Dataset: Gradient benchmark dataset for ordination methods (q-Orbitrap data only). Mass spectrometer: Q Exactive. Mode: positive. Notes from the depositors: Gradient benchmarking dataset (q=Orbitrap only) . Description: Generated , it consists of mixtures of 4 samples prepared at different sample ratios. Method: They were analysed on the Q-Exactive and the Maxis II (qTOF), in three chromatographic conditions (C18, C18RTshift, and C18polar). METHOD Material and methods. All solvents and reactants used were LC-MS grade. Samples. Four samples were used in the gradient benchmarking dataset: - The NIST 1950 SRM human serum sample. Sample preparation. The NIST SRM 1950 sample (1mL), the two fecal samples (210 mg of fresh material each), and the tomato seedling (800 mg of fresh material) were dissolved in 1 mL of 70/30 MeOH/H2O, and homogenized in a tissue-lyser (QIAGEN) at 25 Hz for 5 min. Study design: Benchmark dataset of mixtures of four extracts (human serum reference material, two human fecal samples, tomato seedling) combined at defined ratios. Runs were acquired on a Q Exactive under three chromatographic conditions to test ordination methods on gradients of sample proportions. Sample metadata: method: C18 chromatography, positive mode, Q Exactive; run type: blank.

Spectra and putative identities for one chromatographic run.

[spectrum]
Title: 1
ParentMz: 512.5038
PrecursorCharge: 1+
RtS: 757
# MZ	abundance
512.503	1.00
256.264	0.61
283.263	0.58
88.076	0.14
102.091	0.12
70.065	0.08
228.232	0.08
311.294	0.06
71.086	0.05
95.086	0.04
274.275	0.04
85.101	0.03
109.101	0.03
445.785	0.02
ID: The ion is C32H66NO3+. (p = 0.99).
Peak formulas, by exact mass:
  70.065 = C4H8N+
  71.086 = C5H11+
  85.101 = C6H13+
  88.076 = C4H10NO+
  95.086 = C7H11+
  102.091 = C5H12NO+
  109.101 = C8H13+
  228.232 = C14H30NO+
  256.264 = C16H34NO+
  274.275 = C16H36NO2+
  283.263 = C18H35O2+
  311.294 = C20H39O2+
  512.503 = C32H66NO3+ precursor

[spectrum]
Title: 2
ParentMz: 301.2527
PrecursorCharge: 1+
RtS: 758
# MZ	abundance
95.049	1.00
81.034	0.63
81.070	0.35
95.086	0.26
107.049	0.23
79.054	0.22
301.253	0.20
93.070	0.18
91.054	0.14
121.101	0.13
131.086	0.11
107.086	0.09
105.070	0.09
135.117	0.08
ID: The ion is C21H33O+. (p = 0.99).
Peak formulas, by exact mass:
  79.054 = C6H7+
  81.034 = C5H5O+
  81.070 = C6H9+
  91.054 = C7H7+
  93.070 = C7H9+
  95.049 = C6H7O+
  95.086 = C7H11+
  105.070 = C8H9+
  107.049 = C7H7O+
  107.086 = C8H11+
  121.101 = C9H13+
  131.086 = C10H11+
  135.117 = C10H15+
  301.253 = C21H33O+ precursor
Candidates, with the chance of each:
  2-[(1E,8Z,11Z)-heptadeca-1,8,11-trienyl]furan, CCCCCC=CCC=CCCCCCC=Cc1ccco1 as [M+H]+ (44%)
  1,4-Epoxy-16-hydroxyheneicos-1,3,12,14-tetraene, CCCCCC(O)C=CC=CCCCCCCCc1ccco1 as [M+H-H2O]+ (9%)
  something else (47%)

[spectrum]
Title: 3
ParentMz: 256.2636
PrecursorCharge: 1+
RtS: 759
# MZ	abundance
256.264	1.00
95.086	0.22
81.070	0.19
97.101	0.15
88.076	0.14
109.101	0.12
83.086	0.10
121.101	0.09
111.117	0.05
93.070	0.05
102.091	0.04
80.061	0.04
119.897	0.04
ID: The ion is C16H34NO+. (p = 1.00) Co-elutes with 1, which gives this ion as a fragment: possibly formed in the source.
Peak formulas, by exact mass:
  81.070 = C6H9+
  83.086 = C6H11+
  88.076 = C4H10NO+
  93.070 = C7H9+
  95.086 = C7H11+
  97.101 = C7H13+
  102.091 = C5H12NO+
  109.101 = C8H13+
  111.117 = C8H15+
  121.101 = C9H13+
  256.264 = C16H34NO+ precursor

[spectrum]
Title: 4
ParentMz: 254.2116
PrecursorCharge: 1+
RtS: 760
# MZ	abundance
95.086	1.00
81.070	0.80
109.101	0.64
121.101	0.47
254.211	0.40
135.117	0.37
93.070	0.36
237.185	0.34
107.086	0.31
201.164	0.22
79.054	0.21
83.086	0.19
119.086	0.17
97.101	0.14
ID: The ion is C15H28NO2+. (p = 0.97).
Peak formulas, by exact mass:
  79.054 = C6H7+
  81.070 = C6H9+
  83.086 = C6H11+
  93.070 = C7H9+
  95.086 = C7H11+
  97.101 = C7H13+
  107.086 = C8H11+
  109.101 = C8H13+
  119.086 = C9H11+
  121.101 = C9H13+
  135.117 = C10H15+
  201.164 = C15H21+ (2 H2O + NH3 lost)
  237.185 = C15H25O2+ (NH3 lost)
  254.211 = C15H28NO2+ precursor

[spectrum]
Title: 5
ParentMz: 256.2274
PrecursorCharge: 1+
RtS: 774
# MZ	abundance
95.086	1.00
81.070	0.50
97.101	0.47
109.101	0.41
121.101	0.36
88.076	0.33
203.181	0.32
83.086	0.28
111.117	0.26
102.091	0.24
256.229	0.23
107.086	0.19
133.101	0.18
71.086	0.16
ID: The ion is C15H30NO2+. (p = 0.99).
Peak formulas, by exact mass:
  71.086 = C5H11+
  81.070 = C6H9+
  83.086 = C6H11+
  88.076 = C4H10NO+
  95.086 = C7H11+
  97.101 = C7H13+
  102.091 = C5H12NO+
  107.086 = C8H11+
  109.101 = C8H13+
  111.117 = C8H15+
  121.101 = C9H13+
  133.101 = C10H13+
  256.229 = C15H30NO2+ precursor

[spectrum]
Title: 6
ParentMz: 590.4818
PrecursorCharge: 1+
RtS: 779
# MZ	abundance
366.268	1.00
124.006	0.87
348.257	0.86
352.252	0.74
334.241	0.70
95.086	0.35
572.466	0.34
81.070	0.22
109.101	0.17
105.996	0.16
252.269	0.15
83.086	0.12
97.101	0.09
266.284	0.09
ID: C33H67NO5S, [M+H]+: CCCCCCCCCCCCCCCC(O)C(CS(=O)(=O)O)NC(=O)CCCCCCCCCCCCCC or an isomer (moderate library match). The spectrum does not place double bonds or branches.
Peak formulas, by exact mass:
  81.070 = C6H9+
  95.086 = C7H11+
  109.101 = C8H13+
  124.006 = C2H6NO3S+
  252.269 = C17H34N+
  334.241 = C17H36NO3S+
  348.257 = C18H38NO3S+
  352.252 = C17H38NO4S+
  366.268 = C18H40NO4S+

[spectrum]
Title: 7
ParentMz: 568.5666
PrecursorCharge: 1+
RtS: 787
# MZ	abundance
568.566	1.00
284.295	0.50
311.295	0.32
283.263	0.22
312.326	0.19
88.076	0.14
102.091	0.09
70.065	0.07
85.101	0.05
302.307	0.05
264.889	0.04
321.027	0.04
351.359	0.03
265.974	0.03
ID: The ion is C36H74NO3+. Class: Fatty Acyls. (p = 0.99).
Peak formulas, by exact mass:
  85.101 = C6H13+
  283.263 = C18H35O2+
  284.295 = C18H38NO+
  302.307 = C18H40NO2+
  311.295 = C20H39O2+
  312.326 = C20H42NO+
  568.566 = C36H74NO3+ precursor

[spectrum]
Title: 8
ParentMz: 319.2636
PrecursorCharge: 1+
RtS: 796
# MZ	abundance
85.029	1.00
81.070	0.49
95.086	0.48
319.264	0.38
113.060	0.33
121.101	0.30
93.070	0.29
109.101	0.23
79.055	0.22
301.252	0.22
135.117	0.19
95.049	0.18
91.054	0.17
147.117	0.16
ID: The ion is C21H35O2+. (p = 1.00).
Peak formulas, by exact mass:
  79.055 = C6H7+
  81.070 = C6H9+
  85.029 = C4H5O2+
  91.054 = C7H7+
  93.070 = C7H9+
  95.049 = C6H7O+
  95.086 = C7H11+
  109.101 = C8H13+
  113.060 = C6H9O2+
  121.101 = C9H13+
  135.117 = C10H15+
  147.117 = C11H15+
  319.264 = C21H35O2+ precursor
Candidates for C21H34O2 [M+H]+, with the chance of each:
  1-Hydroxy-2,5,12,15-heneicosatetraen-4-one, CCCCCC=CCC=CCCCCCC=CC(=O)C=CCO (26%)
  henicosa-12,15,18-triene-2,4-dione, CCC=CCC=CCC=CCCCCCCCC(=O)CC(C)=O (5%)
  something else (69%)

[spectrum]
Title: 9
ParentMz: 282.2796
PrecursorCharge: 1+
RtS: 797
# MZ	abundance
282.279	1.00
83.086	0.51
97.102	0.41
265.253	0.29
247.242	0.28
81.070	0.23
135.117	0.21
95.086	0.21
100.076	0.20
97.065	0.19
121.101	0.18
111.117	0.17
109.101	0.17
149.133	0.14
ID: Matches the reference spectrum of FA 18:1 amide: C18H35NO, ion [M+H]+. The chain is known only by its carbons and double bonds. Compound class: fatty acid amide.
Peak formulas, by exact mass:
  81.070 = C6H9+
  83.086 = C6H11+
  95.086 = C7H11+
  97.065 = C6H9O+
  97.102 = C7H13+
  100.076 = C5H10NO+
  109.101 = C8H13+
  111.117 = C8H15+
  121.101 = C9H13+
  135.117 = C10H15+
  149.133 = C11H17+
  247.242 = C18H31+ (H2O + NH3 lost)
  265.253 = C18H33O+ (NH3 lost)
  282.279 = C18H36NO+ precursor

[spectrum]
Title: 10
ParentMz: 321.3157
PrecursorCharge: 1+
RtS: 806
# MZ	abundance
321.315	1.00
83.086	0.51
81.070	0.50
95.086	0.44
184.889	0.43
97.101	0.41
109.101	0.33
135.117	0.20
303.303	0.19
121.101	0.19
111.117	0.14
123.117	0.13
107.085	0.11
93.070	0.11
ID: The ion is C22H41O+. Class: Fatty Acyls. May be an in-source fragment. (p = 1.00).
Peak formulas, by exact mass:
  81.070 = C6H9+
  83.086 = C6H11+
  93.070 = C7H9+
  95.086 = C7H11+
  97.101 = C7H13+
  107.085 = C8H11+
  109.101 = C8H13+
  111.117 = C8H15+
  121.101 = C9H13+
  123.117 = C9H15+
  135.117 = C10H15+
  321.315 = C22H41O+ precursor

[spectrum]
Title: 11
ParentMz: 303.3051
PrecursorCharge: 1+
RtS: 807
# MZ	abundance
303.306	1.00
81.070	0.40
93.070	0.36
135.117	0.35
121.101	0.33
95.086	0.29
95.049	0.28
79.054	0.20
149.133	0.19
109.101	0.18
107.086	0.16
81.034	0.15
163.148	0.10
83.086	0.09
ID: The ion is C22H39+. (p = 0.98) May be an in-source fragment of 10.
Peak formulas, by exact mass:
  79.054 = C6H7+
  81.070 = C6H9+
  83.086 = C6H11+
  93.070 = C7H9+
  95.086 = C7H11+
  107.086 = C8H11+
  109.101 = C8H13+
  121.101 = C9H13+
  135.117 = C10H15+
  149.133 = C11H17+
  163.148 = C12H19+
  303.306 = C22H39+ precursor

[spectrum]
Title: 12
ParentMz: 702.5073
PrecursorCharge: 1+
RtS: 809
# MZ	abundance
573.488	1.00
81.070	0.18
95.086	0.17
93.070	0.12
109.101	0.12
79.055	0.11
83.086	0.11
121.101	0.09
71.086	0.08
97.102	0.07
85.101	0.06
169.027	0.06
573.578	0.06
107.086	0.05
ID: The ion is C38H73NO8P+. Class: Glycerophospholipids. (p = 0.99).
Peak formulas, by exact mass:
  71.086 = C5H11+
  79.055 = C6H7+
  81.070 = C6H9+
  83.086 = C6H11+
  85.101 = C6H13+
  93.070 = C7H9+
  95.086 = C7H11+
  97.102 = C7H13+
  107.086 = C8H11+
  109.101 = C8H13+
  121.101 = C9H13+
  169.027 = C4H10O5P+
  573.488 = C37H65O4+

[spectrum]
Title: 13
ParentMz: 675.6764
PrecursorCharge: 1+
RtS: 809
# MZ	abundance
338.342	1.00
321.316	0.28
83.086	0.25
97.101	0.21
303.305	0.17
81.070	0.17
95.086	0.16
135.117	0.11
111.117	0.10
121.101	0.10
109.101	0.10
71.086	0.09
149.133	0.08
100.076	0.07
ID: The ion is C44H87N2O2+. Class: Fatty Acyls. (p = 0.99).
Peak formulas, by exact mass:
  71.086 = C5H11+
  81.070 = C6H9+
  83.086 = C6H11+
  95.086 = C7H11+
  97.101 = C7H13+
  100.076 = C5H10NO+
  109.101 = C8H13+
  111.117 = C8H15+
  121.101 = C9H13+
  135.117 = C10H15+
  149.133 = C11H17+
  303.305 = C22H39+
  321.316 = C22H41O+
  338.342 = C22H44NO+

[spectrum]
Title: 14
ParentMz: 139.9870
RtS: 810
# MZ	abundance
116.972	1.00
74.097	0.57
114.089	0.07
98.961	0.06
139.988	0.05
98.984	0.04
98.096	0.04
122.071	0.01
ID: Unassigned.

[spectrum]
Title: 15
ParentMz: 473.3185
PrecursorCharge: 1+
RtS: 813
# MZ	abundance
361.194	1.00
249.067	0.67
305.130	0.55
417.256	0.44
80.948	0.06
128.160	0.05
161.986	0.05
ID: Ion C29H46O3P+, likely [M+H]+ of C29H45O3P; structure open. Class: Benzene and substituted derivatives. (p = 0.91).
Peak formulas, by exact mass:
  249.067 = C13H14O3P+
  305.130 = C17H22O3P+
  361.194 = C21H30O3P+
  417.256 = C25H38O3P+ (C4H8 lost)
Candidates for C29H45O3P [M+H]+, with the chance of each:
  CC(C)(C)c1ccc(OP(C)(=O)Oc2ccc(C(C)(C)C)cc2C(C)(C)C)c(C(C)(C)C)c1 (25%)
  bis(2,4-ditert-butylphenyl) methyl phosphite, COP(Oc1ccc(C(C)(C)C)cc1C(C)(C)C)Oc1ccc(C(C)(C)C)cc1C(C)(C)C (14%)
  Cc1cc(C(C)(C)C)c(OP(O)Oc2ccc(C(C)(C)C)cc2C(C)(C)C)c(C(C)(C)C)c1 (11%)
  something else (50%)

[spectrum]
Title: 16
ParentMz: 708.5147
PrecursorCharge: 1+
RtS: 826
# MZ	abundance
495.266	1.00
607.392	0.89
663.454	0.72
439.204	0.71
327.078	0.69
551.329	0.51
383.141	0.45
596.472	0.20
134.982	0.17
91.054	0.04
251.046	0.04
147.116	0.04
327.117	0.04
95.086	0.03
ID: Unknown.

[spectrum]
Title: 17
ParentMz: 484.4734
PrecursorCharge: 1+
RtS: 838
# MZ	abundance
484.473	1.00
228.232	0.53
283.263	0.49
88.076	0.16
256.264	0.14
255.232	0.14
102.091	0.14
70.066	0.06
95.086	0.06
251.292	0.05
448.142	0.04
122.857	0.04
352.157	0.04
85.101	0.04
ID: Tentative composition C30H62NO3+. (p = 0.75).
Peak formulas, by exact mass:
  70.066 = C4H8N+
  85.101 = C6H13+
  88.076 = C4H10NO+
  95.086 = C7H11+
  102.091 = C5H12NO+
  228.232 = C14H30NO+
  255.232 = C16H31O2+
  256.264 = C16H34NO+
  283.263 = C18H35O2+
  484.473 = C30H62NO3+ precursor

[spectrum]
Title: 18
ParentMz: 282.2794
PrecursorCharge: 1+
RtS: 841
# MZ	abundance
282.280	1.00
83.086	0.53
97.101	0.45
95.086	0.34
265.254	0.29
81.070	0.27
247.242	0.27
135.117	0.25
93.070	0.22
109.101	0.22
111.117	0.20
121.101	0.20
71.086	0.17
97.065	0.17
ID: The ion is C18H36NO+. Class: Fatty Acyls. May be an in-source fragment. (p = 1.00).
Peak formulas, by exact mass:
  71.086 = C5H11+
  81.070 = C6H9+
  83.086 = C6H11+
  93.070 = C7H9+
  95.086 = C7H11+
  97.065 = C6H9O+
  97.101 = C7H13+
  109.101 = C8H13+
  111.117 = C8H15+
  121.101 = C9H13+
  135.117 = C10H15+
  247.242 = C18H31+ (H2O + NH3 lost)
  265.254 = C18H33O+ (NH3 lost)
  282.280 = C18H36NO+ precursor

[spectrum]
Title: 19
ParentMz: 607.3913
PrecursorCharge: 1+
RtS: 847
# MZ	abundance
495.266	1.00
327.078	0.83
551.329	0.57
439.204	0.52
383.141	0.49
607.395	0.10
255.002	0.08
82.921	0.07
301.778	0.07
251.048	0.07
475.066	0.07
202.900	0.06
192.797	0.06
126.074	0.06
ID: Ion C38H56O4P+, likely [M+H]+ of C38H55O4P; structure open. Class: Organic phosphoric acids and derivatives. (p = 0.95).
Peak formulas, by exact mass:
  327.078 = C18H16O4P+
  383.141 = C22H24O4P+
  439.204 = C26H32O4P+
  495.266 = C30H40O4P+
  551.329 = C34H48O4P+ (C4H8 lost)
  607.395 = C38H56O4P+ precursor
Candidates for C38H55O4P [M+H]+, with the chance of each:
  CC(C)(C)c1ccc(OP(=O)(Oc2ccc(C(C)(C)C)cc2C(C)(C)C)Oc2ccc(C(C)(C)C)cc2C(C)(C)C)cc1 (in silico) (15%)
  (2-tert-butylphenyl) bis(2,4-ditert-butylphenyl) phosphate, CC(C)(C)c1ccc(OP(=O)(Oc2ccccc2C(C)(C)C)Oc2ccc(C(C)(C)C)cc2C(C)(C)C)c(C(C)(C)C)c1 (14%)
  something else (71%)

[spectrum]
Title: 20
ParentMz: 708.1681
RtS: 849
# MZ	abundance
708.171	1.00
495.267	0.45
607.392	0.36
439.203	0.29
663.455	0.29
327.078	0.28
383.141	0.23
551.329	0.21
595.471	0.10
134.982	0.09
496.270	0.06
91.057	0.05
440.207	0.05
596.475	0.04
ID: No annotation.

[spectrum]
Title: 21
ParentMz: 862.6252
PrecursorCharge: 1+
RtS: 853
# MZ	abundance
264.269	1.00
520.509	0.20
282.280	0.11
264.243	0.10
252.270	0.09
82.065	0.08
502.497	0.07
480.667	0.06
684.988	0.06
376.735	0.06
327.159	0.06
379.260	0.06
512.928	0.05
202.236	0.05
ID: Ion C46H88NO13+, likely [M+H]+ of C46H87NO13; structure open. Class: Sphingolipids. (p = 0.94).
Peak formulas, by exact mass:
  82.065 = C5H8N+
  264.269 = C18H34N+
  282.280 = C18H36NO+
  327.159 = C20H23O4+
  520.509 = C34H66NO2+

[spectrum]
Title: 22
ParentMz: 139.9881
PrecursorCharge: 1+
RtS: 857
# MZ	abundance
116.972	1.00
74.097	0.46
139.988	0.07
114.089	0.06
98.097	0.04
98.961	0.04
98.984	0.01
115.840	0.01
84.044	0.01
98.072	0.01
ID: No confident match or formula.

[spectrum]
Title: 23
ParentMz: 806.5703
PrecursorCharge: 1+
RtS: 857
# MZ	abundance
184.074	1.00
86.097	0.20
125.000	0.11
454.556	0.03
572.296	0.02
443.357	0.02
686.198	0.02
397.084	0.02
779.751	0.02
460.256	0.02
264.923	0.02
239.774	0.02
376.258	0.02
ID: Lipid: PC 38:6 (C46H80NO8P, [M+H]+).
Peak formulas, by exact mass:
  86.097 = C5H12N+
  125.000 = C2H6O4P+
  184.074 = C5H15NO4P+

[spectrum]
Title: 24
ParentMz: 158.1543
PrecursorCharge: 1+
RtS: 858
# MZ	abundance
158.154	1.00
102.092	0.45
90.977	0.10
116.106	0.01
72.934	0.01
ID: Ion C9H20NO+, likely [M+H]+ of C9H19NO; structure open. (p = 0.90).
Peak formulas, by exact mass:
  102.092 = C5H12NO+ (C4H8 lost)
  158.154 = C9H20NO+ precursor
Candidates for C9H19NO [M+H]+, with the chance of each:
  N-(2-methylpropyl)pentanamide, CCCCC(=O)NCC(C)C (10%)
  N,2,5-trimethylhexanamide, CNC(=O)C(C)CCC(C)C (3%)
  something else (87%)

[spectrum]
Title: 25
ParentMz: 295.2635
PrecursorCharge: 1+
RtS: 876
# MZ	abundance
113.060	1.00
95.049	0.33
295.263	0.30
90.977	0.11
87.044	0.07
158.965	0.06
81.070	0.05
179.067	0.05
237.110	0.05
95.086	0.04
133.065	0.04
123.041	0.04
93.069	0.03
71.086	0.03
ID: The ion is C19H35O2+. (p = 1.00).
Peak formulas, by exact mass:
  81.070 = C6H9+
  87.044 = C4H7O2+
  95.049 = C6H7O+
  95.086 = C7H11+
  113.060 = C6H9O2+
  295.263 = C19H35O2+ precursor

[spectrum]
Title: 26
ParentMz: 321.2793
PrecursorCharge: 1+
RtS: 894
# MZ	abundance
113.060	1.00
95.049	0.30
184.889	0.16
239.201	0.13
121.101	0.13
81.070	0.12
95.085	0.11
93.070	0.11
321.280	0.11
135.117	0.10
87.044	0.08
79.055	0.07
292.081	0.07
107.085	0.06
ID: The ion is C21H37O2+. (p = 1.00).
Peak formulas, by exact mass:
  79.055 = C6H7+
  81.070 = C6H9+
  87.044 = C4H7O2+
  93.070 = C7H9+
  95.049 = C6H7O+
  95.085 = C7H11+
  107.085 = C8H11+
  113.060 = C6H9O2+
  121.101 = C9H13+
  135.117 = C10H15+
  239.201 = C15H27O2+ (C6H10 lost)
  321.280 = C21H37O2+ precursor

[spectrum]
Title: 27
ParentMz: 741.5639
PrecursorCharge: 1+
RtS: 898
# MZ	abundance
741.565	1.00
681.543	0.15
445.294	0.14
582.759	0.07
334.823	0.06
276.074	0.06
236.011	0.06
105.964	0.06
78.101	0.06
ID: Unknown.

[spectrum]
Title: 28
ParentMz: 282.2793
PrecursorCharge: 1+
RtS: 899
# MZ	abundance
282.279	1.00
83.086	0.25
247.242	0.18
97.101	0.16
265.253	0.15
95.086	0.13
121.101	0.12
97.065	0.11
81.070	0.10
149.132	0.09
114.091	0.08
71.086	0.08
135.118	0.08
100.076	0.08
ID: The ion is C18H36NO+. Class: Fatty Acyls. May be an in-source fragment. (p = 1.00).
Peak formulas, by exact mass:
  71.086 = C5H11+
  81.070 = C6H9+
  83.086 = C6H11+
  95.086 = C7H11+
  97.065 = C6H9O+
  97.101 = C7H13+
  100.076 = C5H10NO+
  114.091 = C6H12NO+
  121.101 = C9H13+
  135.118 = C10H15+
  247.242 = C18H31+ (H2O + NH3 lost)
  265.253 = C18H33O+ (NH3 lost)
  282.279 = C18H36NO+ precursor

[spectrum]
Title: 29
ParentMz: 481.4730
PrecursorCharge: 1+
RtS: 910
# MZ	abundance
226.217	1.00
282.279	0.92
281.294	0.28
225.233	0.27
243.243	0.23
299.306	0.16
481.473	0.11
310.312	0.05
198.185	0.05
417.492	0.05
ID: Ion C30H61N2O2+, likely [M+H]+ of C30H60N2O2; structure open. (p = 0.96).
Peak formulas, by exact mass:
  198.185 = C12H24NO+
  225.233 = C14H29N2+
  226.217 = C14H28NO+
  243.243 = C14H31N2O+
  282.279 = C18H36NO+
  299.306 = C18H39N2O+
  310.312 = C20H40NO+
  481.473 = C30H61N2O2+ precursor
Candidates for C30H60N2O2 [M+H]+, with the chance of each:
  CCCCCCCCCCCCCCCC(=O)NCCNC(=O)CCCCCCCCCCC (in silico) (18%)
  something else (82%)

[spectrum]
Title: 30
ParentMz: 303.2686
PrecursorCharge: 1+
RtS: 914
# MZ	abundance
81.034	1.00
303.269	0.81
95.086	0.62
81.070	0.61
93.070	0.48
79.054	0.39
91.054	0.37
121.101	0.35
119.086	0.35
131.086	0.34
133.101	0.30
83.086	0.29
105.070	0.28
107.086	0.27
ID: The ion is C21H35O+. (p = 1.00).
Peak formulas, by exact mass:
  79.054 = C6H7+
  81.034 = C5H5O+
  81.070 = C6H9+
  83.086 = C6H11+
  91.054 = C7H7+
  93.070 = C7H9+
  95.086 = C7H11+
  105.070 = C8H9+
  107.086 = C8H11+
  119.086 = C9H11+
  121.101 = C9H13+
  131.086 = C10H11+
  133.101 = C10H13+
  303.269 = C21H35O+ precursor
Candidates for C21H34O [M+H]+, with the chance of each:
  2-[(8Z,11Z)-heptadeca-8,11-dienyl]furan, CCCCCC=CCC=CCCCCCCCc1ccco1 (11%)
  something else (89%)

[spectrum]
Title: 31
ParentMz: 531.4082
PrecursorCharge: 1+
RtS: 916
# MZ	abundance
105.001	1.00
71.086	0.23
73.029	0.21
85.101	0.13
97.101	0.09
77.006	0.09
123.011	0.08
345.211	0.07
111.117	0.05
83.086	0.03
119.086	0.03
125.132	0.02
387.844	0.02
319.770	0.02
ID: [M+H]+ of C30H58O5S; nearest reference CCCCCCCCCCCCOC(=O)CCSCCC(=O)OCCCCCCC(O)CCCCC, or a close isomer. Branching and double-bond position are not determined by this spectrum. (Organic acids and derivatives / Carboxylic acids and derivatives).
Peak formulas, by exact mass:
  71.086 = C5H11+
  73.029 = C3H5O2+
  77.006 = C2H5OS+
  83.086 = C6H11+
  85.101 = C6H13+
  97.101 = C7H13+
  105.001 = C3H5O2S+
  111.117 = C8H15+
  119.086 = C9H11+
  123.011 = C3H7O3S+
  125.132 = C9H17+
  345.211 = C18H33O4S+

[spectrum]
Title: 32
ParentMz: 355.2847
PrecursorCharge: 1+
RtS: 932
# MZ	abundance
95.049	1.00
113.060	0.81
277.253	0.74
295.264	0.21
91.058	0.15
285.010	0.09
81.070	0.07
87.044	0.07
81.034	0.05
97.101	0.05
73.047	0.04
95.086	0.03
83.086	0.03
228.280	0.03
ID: Ion C21H39O4+, likely [M+H]+ of C21H38O4; structure open. (p = 0.92).
Peak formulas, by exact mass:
  81.034 = C5H5O+
  81.070 = C6H9+
  87.044 = C4H7O2+
  95.049 = C6H7O+
  97.101 = C7H13+
  113.060 = C6H9O2+
  277.253 = C19H33O+ (C2H6O3 lost)
  295.264 = C19H35O2+ (C2H4O2 lost)
Candidates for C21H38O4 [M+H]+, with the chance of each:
  Persenone B, CCCCCCCCCCCCCC=CC(=O)CC(O)COC(C)=O (21%)
  [(2R,3R,4R)-2-methyl-5-oxo-4-tetradecyloxolan-3-yl] acetate, CCCCCCCCCCCCCCC1C(=O)OC(C)C1OC(C)=O (4%)
  7-(2-hydroxytetradecyl)-2,6-dioxabicyclo[3.3.1]nonan-3-one, CCCCCCCCCCCCC(O)CC1CC2CC(CC(=O)O2)O1 (3%)
  something else (72%)

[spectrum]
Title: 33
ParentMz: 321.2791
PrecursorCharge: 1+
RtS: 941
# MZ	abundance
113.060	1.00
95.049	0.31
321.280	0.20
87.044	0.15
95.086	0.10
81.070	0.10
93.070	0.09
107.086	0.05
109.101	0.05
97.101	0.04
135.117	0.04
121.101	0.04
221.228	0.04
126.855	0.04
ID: The ion is C21H37O2+. (p = 1.00).
Peak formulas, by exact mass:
  81.070 = C6H9+
  87.044 = C4H7O2+
  93.070 = C7H9+
  95.049 = C6H7O+
  95.086 = C7H11+
  97.101 = C7H13+
  107.086 = C8H11+
  109.101 = C8H13+
  113.060 = C6H9O2+
  321.280 = C21H37O2+ precursor

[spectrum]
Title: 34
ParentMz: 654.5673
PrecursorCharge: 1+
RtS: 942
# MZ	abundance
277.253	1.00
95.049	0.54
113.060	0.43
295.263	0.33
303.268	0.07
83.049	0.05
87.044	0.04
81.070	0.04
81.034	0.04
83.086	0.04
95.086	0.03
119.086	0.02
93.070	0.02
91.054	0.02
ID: Tentative composition C39H76NO6+. This ion alone may not settle the call. (p = 0.78).
Peak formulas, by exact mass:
  81.070 = C6H9+
  83.049 = C5H7O+
  87.044 = C4H7O2+
  95.049 = C6H7O+
  113.060 = C6H9O2+
  277.253 = C19H33O+
  295.263 = C19H35O2+
  303.268 = C21H35O+

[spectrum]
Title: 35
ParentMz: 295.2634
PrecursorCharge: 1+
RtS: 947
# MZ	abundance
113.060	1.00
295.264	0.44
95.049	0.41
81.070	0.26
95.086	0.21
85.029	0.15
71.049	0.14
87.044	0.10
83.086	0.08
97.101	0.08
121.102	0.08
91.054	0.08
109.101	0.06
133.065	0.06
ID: The ion is C19H35O2+. (p = 1.00).
Peak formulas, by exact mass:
  71.049 = C4H7O+
  81.070 = C6H9+
  83.086 = C6H11+
  85.029 = C4H5O2+
  87.044 = C4H7O2+
  91.054 = C7H7+
  95.049 = C6H7O+
  95.086 = C7H11+
  97.101 = C7H13+
  109.101 = C8H13+
  113.060 = C6H9O2+
  121.102 = C9H13+
  295.264 = C19H35O2+ precursor

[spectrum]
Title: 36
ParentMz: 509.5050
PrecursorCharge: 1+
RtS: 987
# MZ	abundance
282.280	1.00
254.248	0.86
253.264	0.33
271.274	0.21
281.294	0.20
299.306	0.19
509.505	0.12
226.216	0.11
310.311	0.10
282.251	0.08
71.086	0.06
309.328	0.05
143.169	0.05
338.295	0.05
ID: Ion C32H65N2O2+, likely [M+H]+ of C32H64N2O2; structure open. Class: Fatty Acyls. (p = 0.93).
Peak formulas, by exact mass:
  71.086 = C5H11+
  226.216 = C14H28NO+
  253.264 = C16H33N2+
  254.248 = C16H32NO+
  271.274 = C16H35N2O+
  282.280 = C18H36NO+
  299.306 = C18H39N2O+
  310.311 = C20H40NO+
  509.505 = C32H65N2O2+ precursor
Candidates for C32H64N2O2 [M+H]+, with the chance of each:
  N-[2-(tetradecanoylamino)ethyl]hexadecanamide, CCCCCCCCCCCCCCCC(=O)NCCNC(=O)CCCCCCCCCCCCC (50%)
  something else (50%)
